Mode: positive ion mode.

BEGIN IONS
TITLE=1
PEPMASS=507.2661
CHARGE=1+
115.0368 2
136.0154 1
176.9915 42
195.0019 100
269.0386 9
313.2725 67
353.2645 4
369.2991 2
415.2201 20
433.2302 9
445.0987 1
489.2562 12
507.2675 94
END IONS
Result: Lipid LPG 16:0 (C22H45O9P, [M+Na]+); chains and positions are not fixed. (p = 0.93). RT = 662 s.
Assigned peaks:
507.2675: precursor
489.2562: C22H43NaO8P+ (H2O lost)
433.2302: C19H39NaO7P+ (C3H6O2 lost)
415.2201: C19H37NaO6P+ (C3H8O3 lost)
353.2645: C19H38NaO4+ (C3H7O5P lost)
313.2725: C19H37O3+ (C3H8NaO6P lost)
195.0019: C3H9NaO6P+
176.9915: C3H7NaO5P+

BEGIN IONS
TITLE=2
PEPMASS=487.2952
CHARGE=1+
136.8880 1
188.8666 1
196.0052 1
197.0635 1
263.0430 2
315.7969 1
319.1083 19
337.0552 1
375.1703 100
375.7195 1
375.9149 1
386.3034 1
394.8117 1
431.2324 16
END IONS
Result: Likely formula C29H43O4P ([M+H]+, ion C29H44O4P+). Class: Organic phosphoric acids and derivatives. (p = 0.92). RT = 674 s.
Assigned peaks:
431.2324: C25H36O4P+ (C4H8 lost)
375.1703: C21H28O4P+ (C8H16 lost)
319.1083: C17H20O4P+ (C12H24 lost)
Candidates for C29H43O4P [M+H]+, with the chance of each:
CC(C)(C)c1cc2c(c(C(C)(C)C)c1)OP(=O)(O)Oc1c(cc(C(C)(C)C)cc1C(C)(C)C)C2: 0.44
CC(C)(C)c1ccc2c(C(C)(C)C)c1Cc1c(C(C)(C)C)ccc(c1C(C)(C)C)OP(=O)(O)O2: 0.04
COP1(=O)Oc2c(cc(C(C)(C)C)cc2C(C)(C)C)-c2cc(C(C)(C)C)cc(C(C)(C)C)c2O1: 0.04
CC(C)(C)c1cc2c(c(C(C)(C)C)c1)Cc1c(cc(C(C)(C)C)cc1C(C)(C)C)OP(=O)(O)O2: 0.04
something else: 0.44

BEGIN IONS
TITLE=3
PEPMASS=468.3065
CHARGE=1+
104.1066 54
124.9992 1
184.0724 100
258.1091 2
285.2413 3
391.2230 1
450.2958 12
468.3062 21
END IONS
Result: LPC 14:0, C22H46NO7P, [M+H]+; lysophosphatidylcholine by its class-specific fragments. RT = 679 s.
Assigned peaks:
468.3062: precursor
450.2958: C22H45NO6P+ (H2O lost)
184.0724: C5H15NO4P+
104.1066: C5H14NO+

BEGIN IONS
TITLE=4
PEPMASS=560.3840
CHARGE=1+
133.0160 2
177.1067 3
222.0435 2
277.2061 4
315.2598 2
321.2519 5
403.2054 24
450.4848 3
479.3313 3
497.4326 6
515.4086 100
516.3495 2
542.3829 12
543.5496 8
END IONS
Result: No annotation. RT = 683 s

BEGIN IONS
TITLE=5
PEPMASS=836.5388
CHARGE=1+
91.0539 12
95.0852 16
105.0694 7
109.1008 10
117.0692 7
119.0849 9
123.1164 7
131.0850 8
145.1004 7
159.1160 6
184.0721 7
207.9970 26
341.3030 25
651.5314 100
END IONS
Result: Fragments are those of a phosphatidylserine. Mass fits PS 40:6, C46H78NO10P, as [M+H]+. Only the total of carbons and double bonds is known. RT = 725 s.
Assigned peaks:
341.3030: C21H41O3+
159.1160: C12H15+
145.1004: C11H13+
131.0850: C10H11+
123.1164: C9H15+
119.0849: C9H11+
117.0692: C9H9+
109.1008: C8H13+
105.0694: C8H9+
95.0852: C7H11+
91.0539: C7H7+

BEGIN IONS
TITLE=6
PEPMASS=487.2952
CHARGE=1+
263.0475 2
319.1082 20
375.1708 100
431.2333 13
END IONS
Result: Likely formula C29H43O4P ([M+H]+, ion C29H44O4P+). Class: Organic phosphoric acids and derivatives. (p = 0.94). RT = 733 s.
Assigned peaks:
431.2333: C25H36O4P+ (C4H8 lost)
375.1708: C21H28O4P+ (C8H16 lost)
319.1082: C17H20O4P+ (C12H24 lost)
Candidates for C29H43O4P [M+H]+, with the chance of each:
CC(C)(C)c1cc2c(c(C(C)(C)C)c1)OP(=O)(O)Oc1c(cc(C(C)(C)C)cc1C(C)(C)C)C2: 0.45
CC(C)(C)c1ccc2c(C(C)(C)C)c1Cc1c(C(C)(C)C)ccc(c1C(C)(C)C)OP(=O)(O)O2: 0.04
COP1(=O)Oc2c(cc(C(C)(C)C)cc2C(C)(C)C)-c2cc(C(C)(C)C)cc(C(C)(C)C)c2O1: 0.04
CC(C)(C)c1cc2c(c(C(C)(C)C)c1)Cc1c(cc(C(C)(C)C)cc1C(C)(C)C)OP(=O)(O)O2: 0.04
something else: 0.43

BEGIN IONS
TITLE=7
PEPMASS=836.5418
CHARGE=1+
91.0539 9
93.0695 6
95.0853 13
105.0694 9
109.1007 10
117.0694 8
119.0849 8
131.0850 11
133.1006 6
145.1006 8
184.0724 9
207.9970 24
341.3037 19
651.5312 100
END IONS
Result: Fragments are those of a phosphatidylserine. Mass fits PS 40:6, C46H78NO10P, as [M+H]+. Only the total of carbons and double bonds is known. RT = 788 s.
Assigned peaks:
341.3037: C21H41O3+
145.1006: C11H13+
133.1006: C10H13+
131.0850: C10H11+
119.0849: C9H11+
117.0694: C9H9+
109.1007: C8H13+
105.0694: C8H9+
95.0853: C7H11+
93.0695: C7H9+
91.0539: C7H7+

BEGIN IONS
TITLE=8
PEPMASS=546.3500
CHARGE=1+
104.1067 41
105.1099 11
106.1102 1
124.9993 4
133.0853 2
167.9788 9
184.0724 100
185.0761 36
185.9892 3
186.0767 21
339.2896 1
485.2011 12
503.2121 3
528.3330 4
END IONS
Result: Lipid: LPC 20:3 (C28H52NO7P, [M+H]+). RT = 790 s.
Assigned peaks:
184.0724: C5H15NO4P+
124.9993: C2H6O4P+
104.1067: C5H14NO+

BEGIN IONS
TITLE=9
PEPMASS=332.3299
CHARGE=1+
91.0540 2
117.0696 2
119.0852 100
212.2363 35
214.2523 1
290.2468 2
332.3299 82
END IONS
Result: Ion formula C23H42N+; adduct and structure open. Class: Benzene and substituted derivatives. (p = 1.00). RT = 802 s.
Assigned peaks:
332.3299: precursor
212.2363: C14H30N+ (C9H12 lost)
119.0852: C9H11+

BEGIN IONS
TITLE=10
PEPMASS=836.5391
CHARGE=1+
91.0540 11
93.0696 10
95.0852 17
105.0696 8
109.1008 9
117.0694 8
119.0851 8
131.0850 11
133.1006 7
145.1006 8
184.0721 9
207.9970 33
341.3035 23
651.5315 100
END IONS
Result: Lipid: PS 40:6 (C46H78NO10P, [M+H]+). Only the total of carbons and double bonds is known. RT = 853 s.
Assigned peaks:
341.3035: C21H41O3+
145.1006: C11H13+
133.1006: C10H13+
131.0850: C10H11+
119.0851: C9H11+
117.0694: C9H9+
109.1008: C8H13+
105.0696: C8H9+
95.0852: C7H11+
93.0696: C7H9+
91.0540: C7H7+

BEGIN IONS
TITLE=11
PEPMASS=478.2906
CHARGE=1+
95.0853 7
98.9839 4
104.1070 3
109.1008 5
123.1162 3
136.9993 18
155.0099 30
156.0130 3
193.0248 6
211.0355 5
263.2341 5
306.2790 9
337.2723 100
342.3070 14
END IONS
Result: Lipid: LPE 18:2 (C23H44NO7P, [M+H]+). RT = 863 s.
Assigned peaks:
337.2723: C21H37O3+ (C2H8NO4P lost)
306.2790: C20H36NO+ (C3H9O6P lost)
211.0355: C6H12O6P+
193.0248: C6H10O5P+
155.0099: C3H8O5P+
136.9993: C3H6O4P+
109.1008: C8H13+
98.9839: H4O4P+
95.0853: C7H11+

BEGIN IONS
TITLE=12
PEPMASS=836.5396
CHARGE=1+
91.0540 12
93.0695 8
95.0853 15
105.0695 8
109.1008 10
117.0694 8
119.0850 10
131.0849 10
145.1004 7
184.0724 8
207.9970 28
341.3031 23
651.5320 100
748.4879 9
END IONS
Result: Fragments are those of a phosphatidylserine. Mass fits PS 40:6, C46H78NO10P, as [M+H]+. Sum composition; the individual chains are not resolved. RT = 917 s.
Assigned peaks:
748.4879: C42H71NO8P+ (C4H8O2 lost)
341.3031: C21H41O3+
145.1004: C11H13+
131.0849: C10H11+
119.0850: C9H11+
117.0694: C9H9+
109.1008: C8H13+
105.0695: C8H9+
95.0853: C7H11+
93.0695: C7H9+
91.0540: C7H7+

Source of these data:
Organism or sample type: Mus musculus
Acquired on: LTQ Orbitrap Velos
Preparation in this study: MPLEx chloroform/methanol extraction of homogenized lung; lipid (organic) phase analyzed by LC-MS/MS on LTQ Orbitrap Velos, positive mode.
This injection: material: lung; time: 4 days; method: lipidomics LC-MS/MS positive mode, LTQ Orbitrap Velos
Study: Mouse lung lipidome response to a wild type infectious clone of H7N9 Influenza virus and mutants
Keywords: omics, lipidomics, H7N9
Repository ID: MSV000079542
